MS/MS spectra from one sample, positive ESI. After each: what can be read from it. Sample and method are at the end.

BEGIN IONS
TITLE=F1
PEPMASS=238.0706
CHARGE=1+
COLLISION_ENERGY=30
88.0218 83 C3H6NS+
89.0253 2
89.0599 4
119.9934 65 C3H6NS2+
238.0708 100 C12H16NS2+ precursor
END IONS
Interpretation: Best ion formula, uncertain: C12H16NS2+. (p = 0.66). tR 8.6 min.
Structure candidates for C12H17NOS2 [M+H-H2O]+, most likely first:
  0.07 CC(SC(=S)N(C)C)C(O)c1ccccc1 (in silico)
  0.04 CN(C)C(=S)SCC(C)(O)c1ccccc1 (in silico)
  0.89 not listed

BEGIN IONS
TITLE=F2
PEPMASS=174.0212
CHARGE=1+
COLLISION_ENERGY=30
86.0062 78 C3H4NS+ loss of C3H4O3
105.0004 2
128.0161 100 C5H6NOS+ loss of CH2O2
129.0198 3
132.0109 50 C4H6NO2S+ loss of C2H2O
174.0213 71 C6H8NO3S+ precursor
END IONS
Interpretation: C6H8NO3S+; most likely C6H7NO3S as [M+H]+. No structure assigned. (p = 0.78). tR 8.8 min.
Structure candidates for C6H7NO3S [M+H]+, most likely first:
  0.21 CC(=O)C1=NC(C(=O)O)CS1 (in silico)
  0.07 7-oxo-4-thia-1-azabicyclo[3.2.0]heptane-2-carboxylic acid, O=C(O)C1CSC2CC(=O)N21
  0.72 not listed

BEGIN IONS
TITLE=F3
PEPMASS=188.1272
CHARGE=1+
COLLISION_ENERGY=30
83.0857 11 C6H11+
97.1012 20 C7H13+ loss of C2H5NO3
107.0855 23 C8H11+ loss of CH7NO3
125.0957 32 C8H13O+ loss of CH5NO2
135.0799 21 C9H11O+ loss of 2 H2O + NH3
142.0855 12 C7H12NO2+ loss of C2H6O
142.1221 26 C8H16NO+ loss of CH2O2
146.0595 38
153.0905 19 C9H13O2+ loss of H2O + NH3
170.1168 100 C9H16NO2+ loss of H2O
END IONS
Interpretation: C9H18NO3+; most likely C9H17NO3 as [M+H]+. No structure assigned. (p = 0.91). tR 8.8 min.

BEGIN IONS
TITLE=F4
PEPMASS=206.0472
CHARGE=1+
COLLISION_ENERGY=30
58.9956 5 C2H3S+
86.9902 10 C3H3OS+
100.0216 18 C4H6NS+
102.0550 45 C4H8NO2+
105.0005 11 C3H5O2S+
132.0473 4
146.0264 100 C5H8NO2S+ loss of C2H4O2
160.0420 24 C6H10NO2S+ loss of CH2O2
189.0206 5
206.0473 22 C7H12NO4S+ precursor
END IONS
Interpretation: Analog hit: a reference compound | CC(NC(CCS)C(=O)O)C(=O)O | [M+H]+ | delta -2.0157 | -H2. That gives C7H11NO4S ([M+H]+). Reads as two fewer hydrogens (one more ring or double bond). The link is tentative. tR 8.8 min.

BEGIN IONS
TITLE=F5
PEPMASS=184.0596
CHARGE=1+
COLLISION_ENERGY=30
101.9497 3
114.0548 100 C5H8NO2+ loss of C3H2O2
115.0582 4
116.9718 3
117.9795 7
131.9738 2
141.0654 4
142.0492 3
156.0652 3
184.0594 37 C8H10NO4+ precursor
END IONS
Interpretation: The ion is C8H10NO4+. (p = 0.98). tR 8.8 min.

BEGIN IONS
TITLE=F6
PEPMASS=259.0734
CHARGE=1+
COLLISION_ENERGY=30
102.0372 10 C4H8NS+
141.0652 8 C6H9N2O2+
185.0736 37 C8H13N2OS+ loss of C2H2O3
185.0913 100 C8H13N2O3+ loss of C2H2OS
186.0945 7
188.0368 79 C7H10NO3S+ loss of C3H5NO
213.0677 8
213.0863 11 C9H13N2O4+ loss of CH2S
231.0788 33 C9H15N2O3S+ loss of CO
259.0736 34 C10H15N2O4S+ precursor
END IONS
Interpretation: Best ion formula, uncertain: C10H15N2O4S+. (p = 0.79). tR 8.9 min.

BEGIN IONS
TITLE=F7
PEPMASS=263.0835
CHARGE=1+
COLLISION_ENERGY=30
86.0061 15 C3H4NS+
100.0217 6 C4H6NS+
118.0649 10 C8H8N+
132.0109 100 C4H6NO2S+
132.0803 79 C9H10N+
133.0838 6
146.0264 7 C5H8NO2S+
174.0365 28 C10H8NS+ loss of C3H7NO2
176.0521 7 C10H10NS+ loss of C3H5NO2
263.0855 6 C13H15N2O2S+ precursor
END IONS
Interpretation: The ion is C13H15N2O2S+. Class: Carboxylic acids and derivatives. (p = 0.98). tR 8.9 min.

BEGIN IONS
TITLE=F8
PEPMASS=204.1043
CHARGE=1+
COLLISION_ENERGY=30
81.0702 47 C6H9+
86.0966 60 C5H12N+
100.1121 96 C6H14N+
126.0545 22 C6H8NO2+ loss of C3H10S
138.0545 18
149.0228 35
158.0991 43 C8H16NS+ loss of CH2O2
158.1169 44 C8H16NO2+ loss of CH2S
187.0779 100 C9H15O2S+ loss of NH3
204.1042 83 C9H18NO2S+ precursor
END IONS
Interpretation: C9H18NO2S+; most likely C9H17NO2S as [M+H]+. No structure assigned. (p = 0.95). tR 9.1 min.
Structure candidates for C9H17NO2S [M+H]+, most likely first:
  0.37 2-pentyl-1,3-thiazolidine-4-carboxylic acid, CCCCCC1NC(C(=O)O)CS1
  0.06 2-pentan-2-yl-1,3-thiazolidine-4-carboxylic acid, CCCC(C)C1NC(C(=O)O)CS1
  0.03 CC(C)CCC1NC(C(=O)O)CS1 (in silico)
  0.54 not listed

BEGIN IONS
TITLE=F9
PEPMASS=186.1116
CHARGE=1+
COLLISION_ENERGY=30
84.0447 18 C4H6NO+
84.0811 9 C5H10N+
98.0600 7 C5H8NO+ loss of C4H8O2
122.0961 11 C8H12N+ loss of CH2O2 + H2O
126.0546 41 C6H8NO2+ loss of C3H8O
140.0700 19 C7H10NO2+ loss of C2H6O
140.1064 100 C8H14NO+ loss of CH2O2
144.0649 15 C6H10NO3+ loss of C3H6
168.0648 9
186.1117 73 C9H16NO3+ precursor
END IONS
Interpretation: The ion is C9H16NO3+. (p = 0.99). tR 9.1 min.

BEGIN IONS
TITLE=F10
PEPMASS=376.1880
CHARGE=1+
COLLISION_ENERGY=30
86.0967 100 C5H12N+
87.1000 3
104.0529 8 C4H10NS+
146.0629 8 C6H12NOS+
174.0577 4 C7H12NO2S+
203.1382 18 C9H19N2O3+
244.0947 6
256.0941 8
257.1021 32
360.1171 12
END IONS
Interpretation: C16H30N3O5S+; most likely C16H29N3O5S as [M+H]+. No structure assigned. (p = 0.95). tR 9.1 min.
Structure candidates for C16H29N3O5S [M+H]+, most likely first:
  0.10 CSCCC(NC(C)=O)C(=O)NC(CC(C)C)C(=O)NC(C)C(=O)O (in silico)
  0.04 COC(=O)CNC(=O)C(CC(C)C)NC(=O)C(CCSC)NC(C)=O (in silico)
  0.86 not listed

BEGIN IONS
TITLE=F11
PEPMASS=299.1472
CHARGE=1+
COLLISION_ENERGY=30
69.0340 80 C4H5O+
83.0494 24 C5H7O+
85.0287 20 C4H5O2+
87.0443 10 C4H7O2+
107.0855 43 C8H11+
111.0440 28 C6H7O2+
129.0542 45 C6H9O3+
135.0800 100 C9H11O+
147.0647 24 C6H11O4+
165.0751 17 C6H13O5+
END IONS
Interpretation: C15H23O6+; most likely C15H22O6 as [M+H]+. No structure assigned. (p = 0.98). tR 9.2 min.
Structure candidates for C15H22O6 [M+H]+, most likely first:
  0.14 Cc1ccc(C2OCC(O)C(C(O)C(O)CO)O2)cc1C
  0.11 Cc1ccc(C2OC(CO)C(O)C(C(O)CO)O2)cc1C
  0.05 Cc1ccc(C2OCC(O)C(C(O)C(O)CO)O2)c(C)c1
  0.70 not listed

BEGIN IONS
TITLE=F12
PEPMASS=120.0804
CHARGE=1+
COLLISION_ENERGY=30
56.0502 14 C3H6N+ loss of C5H4
74.0604 27
79.0545 3 C6H7+ loss of C2H3N
91.0544 7 C7H7+ loss of CH3N
92.0498 5 C6H6N+ loss of C2H4
93.0701 18 C7H9+ loss of HCN
102.0550 8
103.0542 29 C8H7+ loss of NH3
105.0698 3
120.0805 100 C8H10N+ precursor
END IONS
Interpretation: The ion is C8H10N+. May be an in-source fragment. (p = 1.00). tR 9.3 min.

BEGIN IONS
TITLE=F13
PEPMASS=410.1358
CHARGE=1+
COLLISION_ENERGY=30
114.0370 12 C5H8NS+
120.0805 8 C8H10N+
148.0750 9 C9H10NO+
160.0420 100 C6H10NO2S+
161.0454 4
176.0698 44 C10H10NO2+
217.0631 14
220.0416 7 C11H10NO2S+
251.1012 6
335.1044 7
END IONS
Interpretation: C18H24N3O6S+; most likely C18H23N3O6S as [M+H]+. No structure assigned. (p = 0.93). tR 9.3 min.
Structure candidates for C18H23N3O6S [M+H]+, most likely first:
  0.22 CC1(C)SC(C(NC(=O)Cc2ccccc2)C(=O)NCC(=O)O)NC1C(=O)O (in silico)
  0.78 not listed

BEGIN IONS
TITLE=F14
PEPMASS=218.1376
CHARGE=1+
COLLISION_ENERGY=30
57.0341 33 C3H5O+
75.0444 46 C3H7O2+
83.0858 16 C6H11+
93.0548 100 C3H9O3+
94.0576 2
144.1015 3
172.9513 2
200.1267 6
203.1420 6
218.1376 6 C10H20NO4+ precursor
END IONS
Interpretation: The ion is C10H20NO4+. (p = 1.00). tR 9.3 min.

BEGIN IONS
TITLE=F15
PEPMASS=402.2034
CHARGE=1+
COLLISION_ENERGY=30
69.0703 2
70.0656 7 C4H8N+
86.0967 100 C5H12N+
87.0999 3
104.0529 3
116.0704 47 C5H10NO2+
146.0627 5 C6H12NOS+
174.0576 5 C7H12NO2S+
229.1537 7 C11H21N2O3+
287.1409 4
END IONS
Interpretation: C18H32N3O5S+; most likely C18H31N3O5S as [M+H]+. No structure assigned. (p = 0.96). tR 9.4 min.
Structure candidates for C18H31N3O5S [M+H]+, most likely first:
  0.20 CCC(C)C(NC(=O)C(CCSC)NC(C)=O)C(=O)N1CCCC1C(=O)O (in silico)
  0.03 CSCCC(NC(C)=O)C(=O)NC(CC(C)C)C(=O)N1CCCC1C(=O)O (in silico)
  0.77 not listed

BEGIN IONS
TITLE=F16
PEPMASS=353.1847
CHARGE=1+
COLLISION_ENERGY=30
100.0393 13 C4H6NO2+
128.0525 60 C6H10NS+
136.0751 16 C8H10NO+
160.0420 98 C6H10NO2S+
174.0576 100 C7H12NO2S+
177.1014 16 C10H13N2O+
217.0631 15 C8H13N2O3S+
263.1199 18
275.2080 14
309.1251 62
END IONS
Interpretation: The ion is C16H30N2NaO3S+. This ion alone may not settle the call. (p = 0.94). tR 9.4 min.

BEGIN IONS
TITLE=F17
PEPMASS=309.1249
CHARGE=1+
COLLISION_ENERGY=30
59.0610 8 C2H7N2+
91.0544 7 C7H7+
100.0394 12 C4H6NO2+
128.0525 56 C6H10NS+
136.0751 15 C8H10NO+
146.0628 8 C6H12NOS+
174.0576 100 C7H12NO2S+
177.1015 14 C10H13N2O+
263.1200 17 C14H19N2OS+ loss of CH2O2
309.1252 74 C15H21N2O3S+ precursor
END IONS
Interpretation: The ion is C15H21N2O3S+. (p = 1.00). tR 9.4 min.

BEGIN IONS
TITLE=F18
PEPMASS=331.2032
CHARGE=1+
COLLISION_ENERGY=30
97.0108 11 C5H5S+
210.1844 100 C13H24NO+
211.1878 12
225.1297 8 C13H21OS+
251.1451 15 C15H23OS+ loss of CH8N2O2
268.1716 38
285.1983 8 C15H29N2OS+ loss of CH2O2
286.1815 21
314.1771 30 C16H28NO3S+ loss of NH3
331.2034 89 C16H31N2O3S+ precursor
END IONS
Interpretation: The ion is C16H31N2O3S+. Class: Carboxylic acids and derivatives. (p = 0.96). tR 9.4 min.

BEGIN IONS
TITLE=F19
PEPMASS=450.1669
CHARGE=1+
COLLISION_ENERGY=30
70.0656 15 C4H8N+
114.0371 3
116.0705 100 C5H10NO2+
117.0738 4
160.0420 20 C6H10NO2S+
173.0915 2
176.0699 7 C10H10NO2+
217.0633 3
291.1325 7
END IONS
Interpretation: C21H28N3O6S+; most likely C21H27N3O6S as [M+H]+. No structure assigned. Class: Carboxylic acids and derivatives. (p = 0.98). tR 9.5 min.
Structure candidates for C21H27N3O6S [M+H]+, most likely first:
  0.23 CC1(C)SC(C(NC(=O)Cc2ccccc2)C(=O)N2CCCC2C(=O)O)NC1C(=O)O (in silico)
  0.77 not listed

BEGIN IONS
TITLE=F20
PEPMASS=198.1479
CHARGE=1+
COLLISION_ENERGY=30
69.0704 100 C5H9+
83.0858 18 C6H11+
97.0649 17 C6H9O+
107.0855 18 C8H11+ loss of C3H9NO2
111.1168 61 C8H15+ loss of C3H5NO2
117.0116 21
135.1163 55 C10H15+ loss of CH5NO2
152.1427 39 C10H18N+ loss of CH2O2
153.1269 28 C10H17O+ loss of CH3NO
198.1483 78 C11H20NO2+ precursor
END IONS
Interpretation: The ion is C11H20NO2+. (p = 1.00). tR 9.6 min.
Structure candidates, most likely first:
  0.09 azacyclododecane-2,12-dione, O=C1CCCCCCCCCC(=O)N1 as [M+H]+
  0.03 11-amino-11-oxoundecanoic acid, NC(=O)CCCCCCCCCC(=O)O as [M+H-H2O]+ (in silico)
  0.88 not listed

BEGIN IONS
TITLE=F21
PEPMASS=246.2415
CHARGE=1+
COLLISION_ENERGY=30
57.0705 1 C4H9+
70.0656 2
71.0860 1 C5H11+
85.1014 1 C6H13+
88.0759 5
102.0914 1
106.0862 5
228.2312 5 C14H30NO+ loss of H2O
229.2342 1
246.2416 100 C14H32NO2+ precursor
END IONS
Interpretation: The ion is C14H32NO2+. (p = 1.00). tR 9.6 min.

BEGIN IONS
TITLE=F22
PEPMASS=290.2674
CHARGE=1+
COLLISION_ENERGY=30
57.0703 1
70.0655 2 C4H8N+
88.0759 7 C4H10NO+
102.0913 4 C5H12NO+
118.0862 2 C5H12NO2+
159.0271 4
228.2312 38 C14H30NO+ loss of C2H6O2
229.2345 5
272.2571 3 C16H34NO2+ loss of H2O
290.2676 100 C16H36NO3+ precursor
END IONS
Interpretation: C16H36NO3+; most likely C16H35NO3 as [M+H]+. No structure assigned. (p = 0.79). tR 9.7 min.
Structure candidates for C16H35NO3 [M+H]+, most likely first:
  0.23 N,N-bis(2-hydroxyethyl)dodecan-1-amine oxide, CCCCCCCCCCCC[N+]([O-])(CCO)CCO
  0.21 2-[decyl-[2-(2-hydroxyethoxy)ethyl]amino]ethanol, CCCCCCCCCCN(CCO)CCOCCO
  0.05 1-[bis(2-hydroxyethyl)amino]dodecan-2-ol, CCCCCCCCCCC(O)CN(CCO)CCO
  0.51 not listed

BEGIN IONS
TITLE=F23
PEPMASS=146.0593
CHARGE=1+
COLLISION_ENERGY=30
67.9800 9
79.0548 8 C6H7+ loss of C3HNO
91.0541 4
106.0651 4
118.0649 100 C8H8N+ loss of CO
119.0681 8
123.9644 6
132.0676 7
146.0595 38 C9H8NO+ precursor
END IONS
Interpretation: The ion is C9H8NO+. (p = 1.00). tR 9.8 min.

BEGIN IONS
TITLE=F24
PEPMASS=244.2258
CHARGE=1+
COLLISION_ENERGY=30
86.0603 6 C4H8NO+
100.0758 10 C5H10NO+
118.0861 2
226.2155 100 C14H28NO+ loss of H2O
227.2190 12
244.2261 57 C14H30NO2+ precursor
END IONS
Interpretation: C14H30NO2+; most likely C14H29NO2 as [M+H]+. No structure assigned. (p = 0.95). tR 9.8 min.

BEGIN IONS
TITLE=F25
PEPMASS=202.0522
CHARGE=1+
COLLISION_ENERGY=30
114.0371 18 C5H8NS+ loss of C3H4O3
114.9561 2
117.0002 2
132.9660 2
156.0471 100 C7H10NOS+ loss of CH2O2
157.0507 6
160.0420 21 C6H10NO2S+ loss of C2H2O
178.9592 2
185.1352 5
202.0523 16 C8H12NO3S+ precursor
END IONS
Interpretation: C8H12NO3S+; most likely C8H11NO3S as [M+H]+. No structure assigned. (p = 0.78). tR 9.9 min.

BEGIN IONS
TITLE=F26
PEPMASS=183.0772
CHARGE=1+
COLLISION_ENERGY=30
72.9375 6
98.9843 100 H4O4P+ loss of C6H12
105.0334 5
113.9635 37
127.0151 58 C2H8O4P+ loss of C4H8
131.9738 29
141.9582 9
155.0461 20 C4H12O4P+ loss of C2H4
159.9686 20
183.0773 6 C6H16O4P+ precursor
END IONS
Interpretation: C6H15O4P, seen as [M+H]+; assigned to Triethyl phosphate, CCOP(=O)(OCC)OCC. (p = 0.96). tR 9.9 min.
Structure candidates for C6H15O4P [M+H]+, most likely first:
  0.96 Triethyl phosphate, CCOP(=O)(OCC)OCC
  0.04 not listed

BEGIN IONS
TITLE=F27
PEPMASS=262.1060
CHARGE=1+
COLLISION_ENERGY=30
91.0544 8 C7H7+
156.0802 4 C11H10N+
173.0827 3
174.0907 4
198.0905 4
216.1011 100 C13H14NO2+ loss of CH2O2
217.1044 12
END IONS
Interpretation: C14H16NO4+; most likely C14H15NO4 as [M+H]+. No structure assigned. (p = 0.97). tR 9.9 min.

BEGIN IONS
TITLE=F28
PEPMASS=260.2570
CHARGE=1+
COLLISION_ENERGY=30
57.0705 1 C4H9+
58.0658 1
70.0656 2
88.0759 5
102.0916 2
106.0863 4
141.0695 1
152.9996 1
242.2466 4 C15H32NO+ loss of H2O
260.2572 100 C15H34NO2+ precursor
END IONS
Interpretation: The ion is C15H34NO2+. (p = 1.00). tR 10.0 min.

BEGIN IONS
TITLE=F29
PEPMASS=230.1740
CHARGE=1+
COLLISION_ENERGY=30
81.0702 5 C6H9+
83.0858 8 C6H11+
114.0913 5 C6H12NO+
149.1320 16 C11H17+ loss of CH7NO3
166.1584 16 C11H20N+ loss of CH2O2 + H2O
167.1422 9 C11H19O+ loss of CH5NO2
175.0150 6
184.1691 7 C11H22NO+ loss of CH2O2
212.1636 100 C12H22NO2+ loss of H2O
213.1667 11
END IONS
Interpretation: C12H24NO3+; most likely C12H23NO3 as [M+H]+. No structure assigned. Class: Fatty Acyls. (p = 0.97). tR 10.0 min.
Structure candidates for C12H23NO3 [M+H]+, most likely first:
  0.21 12-amino-12-oxododecanoic acid, NC(=O)CCCCCCCCCCC(=O)O (in silico)
  0.79 not listed

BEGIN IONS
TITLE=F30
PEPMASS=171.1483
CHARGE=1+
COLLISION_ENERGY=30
55.0549 2
72.0448 35 C3H6NO+ loss of C6H13N
83.0858 8 C6H11+ loss of C3H8N2O
89.0712 59 C3H9N2O+ loss of C6H10
90.0744 1
171.1485 100 C9H19N2O+ precursor
END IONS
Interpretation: C9H19N2O+; most likely C9H18N2O as [M+H]+. No structure assigned. (p = 0.91). tR 10.0 min.
Structure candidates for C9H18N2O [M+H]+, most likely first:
  0.28 3-Cyclohexyl-1,1-dimethylurea, CN(C)C(=O)NC1CCCCC1
  0.72 not listed

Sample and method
Species: Homo sapiens
Treatment: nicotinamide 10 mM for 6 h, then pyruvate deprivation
Material: colorectal cancer cells
Strain: RKO
Time: 72 h pyruvate deprivation
Method: positive mode, HSS T3 reversed phase
Run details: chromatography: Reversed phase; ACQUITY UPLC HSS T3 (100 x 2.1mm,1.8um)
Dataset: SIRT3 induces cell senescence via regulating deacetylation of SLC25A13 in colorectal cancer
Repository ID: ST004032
